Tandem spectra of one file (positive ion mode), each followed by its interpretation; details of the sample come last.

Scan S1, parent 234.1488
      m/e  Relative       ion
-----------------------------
   86.097     10000 C5H12N+ (loss of C9H8O2)
   87.044       548 C4H7O2+ (loss of C10H13N)
  107.049      4170 C7H7O+ (loss of C7H13NO)
  115.039      4531
  120.081      1188 C8H10N+ (loss of C6H10O2)
  174.091       595 C11H12NO+ (loss of C3H8O)
  202.086      2598
  216.137       714 C14H18NO+ (loss of H2O)
  234.146      4194
Identity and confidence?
The ion is C14H20NO2+. tR 3.4 min.

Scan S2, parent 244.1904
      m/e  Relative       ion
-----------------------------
   81.070       675 C6H9+ (loss of C7H17NO3)
   83.086       605 C6H11+ (loss of C7H15NO3)
   95.086       553 C7H11+ (loss of C6H15NO3)
  107.085       569 C8H11+ (loss of C5H15NO3)
  121.065       570 C8H9O+ (loss of C5H17NO2)
  121.101       485 C9H13+ (loss of C4H13NO3)
  163.148      1128 C12H19+ (loss of CH7NO3)
  180.175      2681 C12H22N+ (loss of CH2O2 + H2O)
  181.158       406 C12H21O+ (loss of CH5NO2)
  198.186       492 C12H24NO+ (loss of CH2O2)
  208.170       611 C13H22NO+ (loss of 2 H2O)
  226.122      1201
  226.180     10000 C13H24NO2+ (loss of H2O)
Annotation?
Likely formula C13H25NO3 ([M+H]+, ion C13H26NO3+). Class: Fatty Acyls. tR 3.4 min.
Candidates for C13H25NO3 [M+H]+, with the chance of each: 21% 13-amino-13-oxotridecanoic acid, NC(=O)CCCCCCCCCCCC(=O)O (in silico); 79% other

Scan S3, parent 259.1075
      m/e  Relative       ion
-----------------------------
   83.049        51 C5H7O+ (loss of C9H8N2O2)
   84.081        55 C5H10N+ (loss of C9H5NO3)
   86.060       207 C4H8NO+ (loss of C10H7NO2)
   91.054        60 C7H7+ (loss of C7H8N2O3)
   95.085        53 C7H11+ (loss of C7H4N2O3)
  105.070        67 C8H9+ (loss of C6H6N2O3)
  108.081        81 C7H10N+ (loss of C7H5NO3)
  112.075        75 C6H10NO+ (loss of C8H5NO2)
  114.055       223 C5H8NO2+ (loss of C9H7NO)
  118.065        75 C8H8N+ (loss of C6H7NO3)
  120.081       344 C8H10N+ (loss of C6H5NO3)
  127.087        59 C6H11N2O+ (loss of C8H4O2)
  130.065       218 C9H8N+ (loss of C5H7NO3)
  131.049        95 C9H7O+ (loss of C5H8N2O2)
  140.071        91 C7H10NO2+ (loss of C7H5NO)
  146.060        65 C9H8NO+ (loss of C5H7NO2)
  158.097       101 C11H12N+ (loss of C3H3NO3)
  172.112       200 C12H14N+ (loss of C2HNO3)
  175.087        51 C10H11N2O+ (loss of C4H4O2)
  186.092        61 C12H12NO+ (loss of C2H3NO2)
  199.085        59
  200.143        71
  201.102       231 C12H13N2O+ (loss of C2H2O2)
  203.117        99 C12H15N2O+ (loss of C2O2)
  213.102       962 C13H13N2O+ (loss of CH2O2)
  214.159        72
  217.098        51
  217.135        79
  231.150        60
  232.134        54
  241.134       291
  242.191        60
  259.108     10000 C14H15N2O3+ precursor
What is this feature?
The ion is C14H15N2O3+. tR 3.4 min.

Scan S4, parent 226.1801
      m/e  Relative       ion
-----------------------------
   79.054       449 C6H7+ (loss of C7H17NO2)
   81.070      1906 C6H9+ (loss of C7H15NO2)
   83.086      1824 C6H11+ (loss of C7H13NO2)
   84.960       378
   93.070       880 C7H9+ (loss of C6H15NO2)
   95.085      1919 C7H11+ (loss of C6H13NO2)
   96.081       285 C6H10N+ (loss of C7H14O2)
   97.065       427 C6H9O+ (loss of C7H15NO)
   97.101      1099 C7H13+ (loss of C6H11NO2)
  100.076       479 C5H10NO+ (loss of C8H14O)
  107.086      1427 C8H11+ (loss of C5H13NO2)
  109.101       277 C8H13+ (loss of C5H11NO2)
  110.096       421 C7H12N+ (loss of C6H12O2)
  111.080       691 C7H11O+ (loss of C6H13NO)
  114.091       440 C6H12NO+ (loss of C7H12O)
  121.101      1381 C9H13+ (loss of C4H11NO2)
  123.117       349 C9H15+ (loss of C4H9NO2)
  124.112       614 C8H14N+ (loss of C5H10O2)
  125.096       327 C8H13O+ (loss of C5H11NO)
  128.107       274 C7H14NO+ (loss of C6H10O)
  131.086       381 C10H11+ (loss of C3H13NO2)
  135.116       414 C10H15+ (loss of C3H9NO2)
  138.127       464 C9H16N+ (loss of C4H8O2)
  162.007       608
  163.148      2888 C12H19+ (loss of CH5NO2)
  173.132       656 C13H17+ (loss of 2 H2O + NH3)
  180.175      6753 C12H22N+ (loss of CH2O2)
  181.159       963 C12H21O+ (loss of CH3NO)
  190.159       281 C13H20N+ (loss of 2 H2O)
  198.185       732
  208.169       964 C13H22NO+ (loss of H2O)
  226.180     10000 C13H24NO2+ precursor
Best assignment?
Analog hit: Brassylic acid | O=C(O)CCCCCCCCCCCC(=O)O | [M+H-H2O]+ | delta -0.9840 | +HN -O. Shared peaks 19, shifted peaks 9. Ion formula C13H24NO2+. The scaffold is a hypothesis. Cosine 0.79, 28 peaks. Co-elutes with S2, which gives this ion as a fragment: possibly formed in the source. tR 3.4 min.

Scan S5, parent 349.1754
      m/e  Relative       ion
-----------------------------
   86.096     10000 C5H12N+
  120.081      4524 C8H10N+
  132.102      4492 C6H14NO2+
  190.086      2356 C11H12NO2+ (loss of C7H13NO3)
Which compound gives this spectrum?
Likely formula C18H24N2O5 ([M+H]+, ion C18H25N2O5+). tR 3.5 min.

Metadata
Organism: Homo sapiens
Mass spectrometer: Q Exactive
Preparation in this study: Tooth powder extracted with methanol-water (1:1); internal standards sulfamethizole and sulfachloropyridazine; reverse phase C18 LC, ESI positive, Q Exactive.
Extract: methanol-water (1:1)
Material: tooth powder
Method: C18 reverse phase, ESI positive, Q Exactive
Clinical group: no disease reported
Dataset: phase2 1000 teeth
